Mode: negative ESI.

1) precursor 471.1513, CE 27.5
[59.014,999] (C2H3O2-)
[61.988,149]
[69.048,193]
[69.052,176]
[71.014,287] (C3H3O2-)
[73.030,212] (C3H5O2-)
[83.014,60] (C4H3O2-)
[85.030,91] (C4H5O2-)
[89.025,122] (C3H5O3-)
[93.034,64] (C6H5O-)
[101.024,189] (C4H5O3-)
[106.043,59]
[113.025,128] (C5H5O3-)
[126.996,69]
[133.029,101] (C8H5O2-)
[135.045,82] (C8H7O2-)
[145.029,79] (C9H5O2-)
[161.025,195] (C9H5O3-)
[161.097,186] (C11H13O-)
[179.033,62]
[179.108,729] (C11H15O2-)
[203.107,64] (C13H15O2-)
[207.102,128] (C12H15O3-)
[223.076,92]
[223.098,115] (C12H15O4-)
[225.113,153] (C12H17O4-)
[309.077,88] (C18H13O5-)
[309.172,61] (C17H25O5-)
Annotation: Composition C21H27O12-; not identified further. Estimated probability 0.96.

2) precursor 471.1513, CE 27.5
[59.014,999] (C2H3O2-)
[61.988,194]
[71.014,336] (C3H3O2-)
[73.029,130] (C3H5O2-)
[83.014,78] (C4H3O2-)
[85.029,168] (C4H5O2-)
[89.025,180] (C3H5O3-)
[101.024,236] (C4H5O3-)
[113.025,174] (C5H5O3-)
[119.035,88] (C4H7O4-)
[119.051,106] (C8H7O-)
[133.029,230] (C8H5O2-)
[135.045,139] (C8H7O2-)
[137.024,126] (C7H5O3-)
[145.030,117] (C9H5O2-)
[161.025,348] (C9H5O3-)
[161.098,153] (C11H13O-)
[179.035,93] (C9H7O4-)
[179.108,628] (C11H15O2-)
[203.036,109] (C11H7O4-)
[207.103,122] (C12H15O3-)
[223.076,296] (C15H11O2-)
[223.098,117] (C12H15O4-)
[225.114,214] (C12H17O4-)
[249.150,159] (C15H21O3-)
[309.077,175] (C18H13O5-)
[309.171,184] (C17H25O5-)
[341.087,107]
Annotation: Tentative composition C21H27O12-. Estimated probability 0.63.

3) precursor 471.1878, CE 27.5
[59.014,813] (C2H3O2-)
[71.014,203] (C3H3O2-)
[73.030,56] (C3H5O2-)
[85.030,64] (C4H5O2-)
[87.009,52] (C3H3O3-)
[89.024,51] (C3H5O3-)
[93.035,53] (C6H5O-)
[101.025,83] (C4H5O3-)
[113.025,134] (C5H5O3-)
[119.050,99] (C8H7O-)
[133.030,355] (C8H5O2-)
[135.045,206] (C8H7O2-)
[145.030,70] (C9H5O2-)
[152.085,85]
[153.092,202] (C9H13O2-)
[161.025,999] (C9H5O3-)
[163.040,91] (C9H7O3-)
[179.035,238] (C9H7O4-)
[203.035,207] (C11H7O4-)
[205.124,71] (C13H17O2-)
[211.076,178] (C14H11O2-)
[233.045,52] (C12H9O5-)
[237.093,57] (C16H13O2-)
[281.067,68] (C13H13O7-)
[327.088,71]
[341.087,284]
[367.176,136] (C19H27O7-)
[439.122,84]
Annotation: Composition C22H31O11-; not identified further. Estimated probability 0.90.

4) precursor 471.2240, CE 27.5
[59.014,999] (C2H3O2-)
[71.014,33]
[207.139,54] (C13H19O2-)
Annotation: Best formula C23H36O10 as [M-H]-; not identified further.

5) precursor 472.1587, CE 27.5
[59.014,62] (C2H3O2-)
[92.051,235] (C6H6N-)
[102.056,70] (C4H8NO2-)
[123.045,105] (C7H7O2-)
[126.067,70] (C5H8N3O-)
[128.036,504] (C5H6NO3-)
[129.019,57] (C5H5O4-)
[135.045,130] (C8H7O2-)
[135.057,89] (C7H7N2O-)
[136.041,120] (C7H6NO2-)
[137.024,59] (C7H5O3-)
[147.057,74] (C8H7N2O-)
[148.041,238] (C8H6NO2-)
[163.063,88] (C7H7N4O-)
[177.104,95] (C10H13N2O-)
[189.104,60] (C11H13N2O-)
[221.094,112] (C11H13N2O3-)
[233.093,263] (C12H13N2O3-)
[275.115,94]
[300.111,544]
[343.112,163]
[385.163,255] (C18H21N6O4- (loss of C2HNO3))
[404.158,694] (C18H22N5O6- (loss of C2N2O))
[405.160,56]
[411.142,65] (C19H19N6O5- (loss of CH3NO2))
[429.152,253]
[454.147,55]
[472.159,999] (C20H22N7O7- (precursor))
Annotation: C20H22N7O7-; most likely C20H23N7O7 as [M-H]-. No structure assigned. Class: Carboxylic acids and derivatives. Estimated probability 0.96.
Possible structures for C20H23N7O7 [M-H]- (probability): N=c1nc(O)c2c([nH]1)N=CC(CNc1ccc(C(=O)NC(CCC(=O)O)C(=O)O)cc1)N2CO 14%; CN1C(=O)c2nc(N)nc(=O)n2CC1CNc1ccc(C(=O)NC(CCC(=O)O)C(=O)O)cc1 7%; Nc1nc(O)c2c(n1)NC(CNc1ccc(C(=O)NC(CCC(=O)O)C(=O)O)cc1)CN2C=O 4%; not listed 75%

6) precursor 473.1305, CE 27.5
[59.014,92] (C2H3O2-)
[71.014,194] (C3H3O2-)
[73.029,46] (C3H5O2-)
[81.035,332] (C5H5O-)
[85.030,80] (C4H5O2-)
[89.025,39]
[93.035,179] (C6H5O-)
[95.050,38]
[97.030,37]
[99.045,58] (C5H7O2-)
[101.025,118] (C4H5O3-)
[105.035,49] (C7H5O-)
[113.024,77] (C5H5O3-)
[121.030,172] (C7H5O2-)
[123.045,999] (C7H7O2-)
[135.045,66] (C8H7O2-)
[149.025,476] (C8H5O3-)
[161.046,81] (C6H9O5-)
[167.035,536] (C8H7O4-)
[179.035,74] (C9H7O4-)
[279.109,55] (C11H19O8-)
[429.141,632] (C19H25O11- (loss of CO2))
[430.144,54]
[473.129,85] (C20H25O13- (precursor))
Annotation: C20H25O13-; most likely C20H26O13 as [M-H]-. No structure assigned. Estimated probability 0.99.

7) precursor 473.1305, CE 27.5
[59.014,83] (C2H3O2-)
[71.014,147] (C3H3O2-)
[73.029,34]
[81.035,341] (C5H5O-)
[85.030,66] (C4H5O2-)
[93.035,150] (C6H5O-)
[95.050,43] (C6H7O-)
[99.045,66] (C5H7O2-)
[101.025,79] (C4H5O3-)
[113.024,42] (C5H5O3-)
[121.030,125] (C7H5O2-)
[123.045,999] (C7H7O2-)
[149.025,408] (C8H5O3-)
[161.046,58] (C6H9O5-)
[167.035,532] (C8H7O4-)
[279.109,40] (C11H19O8-)
[429.141,569] (C19H25O11- (loss of CO2))
[430.145,63]
[473.130,88] (C20H25O13- (precursor))
Annotation: C20H25O13-; most likely C20H26O13 as [M-H]-. No structure assigned. Estimated probability 0.99.

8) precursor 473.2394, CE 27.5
[59.014,999] (C2H3O2-)
Annotation: Tentative composition C23H37O10-. Estimated probability 0.51.

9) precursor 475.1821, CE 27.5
[59.014,480] (C2H3O2-)
[71.014,81] (C3H3O2-)
[87.009,36]
[89.025,38]
[101.024,40] (C4H5O3-)
[146.037,341] (C9H6O2-•)
[161.061,126] (C10H9O2-)
[164.048,251] (C9H8O3-•)
[179.072,999] (C10H11O3-)
[180.075,46]
[295.130,31]
Annotation: Composition C21H31O12-; not identified further. Estimated probability 0.98.
Possible structures for C19H28O10 [M+CH3COO]- (probability): COc1cc(C=CCO)ccc1OC(CO)COC1OC(CO)C(O)C(O)C1O 24%; COc1cc(C=CCOC(CO)COC2OC(CO)C(O)C(O)C2O)ccc1O 4%; not listed 72%

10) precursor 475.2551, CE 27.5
[59.014,999] (C2H3O2-)
[71.014,185] (C3H3O2-)
[73.030,59] (C3H5O2-)
[83.014,38]
[85.030,84] (C4H5O2-)
[89.025,107] (C3H5O3-)
[101.025,160] (C4H5O3-)
[113.024,109] (C5H5O3-)
[117.035,60] (C8H5O-)
[119.035,44] (C4H7O4-)
[119.050,125] (C8H7O-)
[145.030,233] (C9H5O2-)
[161.045,118] (C6H9O5-)
[161.061,40] (C10H9O2-)
[163.040,127] (C9H7O3-)
[205.050,46] (C11H9O4-)
[330.120,263]
[397.223,50]
[415.234,291] (C21H35O8- (loss of C2H4O2))
[416.236,31]
Annotation: Composition C23H39O10-; not identified further. Estimated probability 0.99.

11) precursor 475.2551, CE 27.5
[59.014,999] (C2H3O2-)
[71.014,137] (C3H3O2-)
[73.029,82] (C3H5O2-)
[85.030,43] (C4H5O2-)
[89.024,47] (C3H5O3-)
[101.024,111] (C4H5O3-)
[113.025,68] (C5H5O3-)
[161.046,84] (C6H9O5-)
[415.235,45] (C21H35O8- (loss of C2H4O2))
Annotation: Composition C23H39O10-; not identified further. Estimated probability 0.99.

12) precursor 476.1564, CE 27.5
[59.014,597] (C2H3O2-)
[71.014,235] (C3H3O2-)
[73.029,46] (C3H5O2-)
[85.029,113] (C4H5O2-)
[89.024,158] (C3H5O3-)
[101.024,153] (C4H5O3-)
[113.025,202] (C5H5O3-)
[117.035,228] (C8H5O-)
[119.050,508] (C8H7O-)
[133.066,97] (C9H9O-)
[145.030,913] (C9H5O2-)
[146.034,43]
[149.049,77]
[150.056,350] (C8H8NO2-)
[161.046,47] (C6H9O5-)
[161.061,178] (C10H9O2-)
[163.040,485] (C9H7O3-)
[177.056,104] (C10H9O3-)
[187.040,95] (C11H7O3-)
[205.051,168] (C11H9O4-)
[270.097,50]
[271.146,60]
[312.110,54] (C14H18NO7-)
[315.135,271]
[330.120,999] (C14H20NO8-)
[331.121,50]
[416.237,94]
[476.156,833] (C23H26NO10- (precursor))
Annotation: C23H26NO10-; most likely C23H27NO10 as [M-H]-. No structure assigned. Estimated probability 0.99.

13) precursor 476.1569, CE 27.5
[59.014,394] (C2H3O2-)
[61.988,67]
[71.014,212] (C3H3O2-)
[73.030,49] (C3H5O2-)
[85.030,105] (C4H5O2-)
[89.024,126] (C3H5O3-)
[93.035,41] (C6H5O-)
[95.014,40] (C5H3O2-)
[101.024,113] (C4H5O3-)
[113.025,154] (C5H5O3-)
[117.035,208] (C8H5O-)
[119.050,482] (C8H7O-)
[133.066,98] (C9H9O-)
[145.030,923] (C9H5O2-)
[146.033,33]
[152.072,48] (C8H10NO2-)
[159.045,41] (C10H7O2-)
[161.061,191] (C10H9O2-)
[163.040,445] (C9H7O3-)
[168.067,44] (C8H10NO3-)
[177.056,99] (C10H9O3-)
[187.040,89] (C11H7O3-)
[205.051,183] (C11H9O4-)
[270.098,42] (C12H16NO6-)
[312.110,53] (C14H18NO7-)
[330.120,999] (C14H20NO8-)
[331.123,84]
[476.157,666] (C23H26NO10- (precursor))
Annotation: Composition C23H26NO10-; not identified further. Class: Cinnamic acids and derivatives. Estimated probability 1.00.

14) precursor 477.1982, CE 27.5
[59.014,119] (C2H3O2-)
[69.034,33]
[71.014,88] (C3H3O2-)
[85.029,35]
[89.025,64] (C3H5O3-)
[101.024,81] (C4H5O3-)
[113.025,43] (C5H5O3-)
[151.113,30]
[161.098,29]
[179.108,76] (C11H15O2-)
[197.118,892] (C11H17O3-)
[198.123,49]
[223.097,30]
[241.109,74] (C12H17O5-)
[253.093,70] (C9H17O8-)
[477.198,999] (C21H33O12- (precursor))
Annotation: Composition C21H33O12-; not identified further. Estimated probability 0.99.

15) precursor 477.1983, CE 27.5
[55.019,27] (C3H3O-)
[57.034,38] (C3H5O-)
[59.014,504] (C2H3O2-)
[71.014,612] (C3H3O2-)
[72.993,31] (C2HO3-)
[73.030,174] (C3H5O2-)
[83.014,45] (C4H3O2-)
[85.030,210] (C4H5O2-)
[87.009,40] (C3H3O3-)
[89.025,408] (C3H5O3-)
[95.014,23] (C5H3O2-)
[99.009,82] (C4H3O3-)
[101.025,313] (C4H5O3-)
[113.025,183] (C5H5O3-)
[119.035,65] (C4H7O4-)
[121.102,23]
[125.025,30] (C6H5O3-)
[131.035,135] (C5H7O4-)
[145.030,41]
[149.046,123] (C5H9O5-)
[159.030,27] (C6H7O5-)
[161.046,133] (C6H9O5-)
[167.108,40]
[170.046,27]
[191.057,66] (C7H11O6-)
[197.119,33]
[301.165,75]
[477.198,999] (C21H33O12- (precursor))
Annotation: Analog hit: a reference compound | CC1(C)C2CC=C(COC3OC(COC4OCC(O)(CO)C4O)C(O)C(O)C3O)C1C2 | [M-H]- | delta +31.9898 | +O2. Ion C21H33O12-, neutral C21H34O12. Most simply two more oxygens, position undetermined. The formula is firmer than the structure. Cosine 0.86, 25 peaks.

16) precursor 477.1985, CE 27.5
[59.014,87] (C2H3O2-)
[69.035,32]
[71.014,56] (C3H3O2-)
[89.025,35]
[101.025,38]
[179.108,65] (C11H15O2-)
[197.118,999] (C11H17O3-)
[198.122,39]
[241.108,124] (C12H17O5-)
[253.093,32]
[477.198,996] (C21H33O12- (precursor))
Annotation: C21H33O12-; most likely C21H34O12 as [M-H]-. No structure assigned. Estimated probability 0.97.

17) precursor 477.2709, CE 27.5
[59.014,999] (C2H3O2-)
[61.988,32]
[71.014,556] (C3H3O2-)
[72.993,35]
[73.029,165] (C3H5O2-)
[83.014,55] (C4H3O2-)
[85.030,243] (C4H5O2-)
[89.025,210] (C3H5O3-)
[95.014,37]
[99.009,42] (C4H3O3-)
[101.025,403] (C4H5O3-)
[113.025,231] (C5H5O3-)
[119.035,96] (C4H7O4-)
[143.035,33]
[145.030,33]
[159.030,42] (C6H7O5-)
[161.046,326] (C6H9O5-)
[417.250,485] (C21H37O8- (loss of C2H4O2))
[418.253,39]
Annotation: Composition C23H41O10-; not identified further. Estimated probability 0.99.

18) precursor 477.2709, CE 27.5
[59.014,999] (C2H3O2-)
[71.014,244] (C3H3O2-)
[73.030,81] (C3H5O2-)
[85.030,108] (C4H5O2-)
[89.025,90] (C3H5O3-)
[101.025,168] (C4H5O3-)
[113.025,111] (C5H5O3-)
[119.035,52] (C4H7O4-)
[159.030,38]
[161.046,186] (C6H9O5-)
[417.250,321] (C21H37O8- (loss of C2H4O2))
Annotation: Composition C23H41O10-; not identified further. Estimated probability 0.99.

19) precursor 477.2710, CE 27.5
[59.014,999] (C2H3O2-)
[71.014,260] (C3H3O2-)
[73.029,55] (C3H5O2-)
[85.030,103] (C4H5O2-)
[89.025,184] (C3H5O3-)
[101.025,262] (C4H5O3-)
[113.025,118] (C5H5O3-)
[119.035,93]
[143.035,36] (C6H7O4-)
[161.046,198] (C6H9O5-)
[179.056,69]
[417.250,305] (C21H37O8- (loss of C2H4O2))
[418.252,35]
Annotation: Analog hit: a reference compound | CC(O)C=CC1C(C)C(OC2OC(CO)C(O)C(O)C2O)C(O)CC1(C)C | [M+CH3COO]- | delta +28.0313 | +C2H4. Ion C23H41O10-, neutral C21H38O8. The link is tentative.

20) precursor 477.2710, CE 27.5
[59.014,999] (C2H3O2-)
[61.988,87]
[71.014,393] (C3H3O2-)
[73.030,74] (C3H5O2-)
[83.014,44] (C4H3O2-)
[85.030,147] (C4H5O2-)
[89.025,213] (C3H5O3-)
[99.009,48] (C4H3O3-)
[101.025,301] (C4H5O3-)
[113.025,156] (C5H5O3-)
[119.035,120]
[143.035,39] (C6H7O4-)
[161.046,215] (C6H9O5-)
[179.057,70]
[417.249,452] (C21H37O8- (loss of C2H4O2))
[418.253,50]
Annotation: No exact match. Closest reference: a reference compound, CC(O)C=CC1C(C)C(OC2OC(CO)C(O)C(O)C2O)C(O)CC1(C)C ([M+CH3COO]- 449.2392), shifted by +28.0313 (+C2H4). That gives C21H38O8 ([M+CH3COO]-). Treat the relationship as a lead only. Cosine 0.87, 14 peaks.

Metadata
Source given for the study: Lygodium japonicum
Instrument: Q Exactive
Project: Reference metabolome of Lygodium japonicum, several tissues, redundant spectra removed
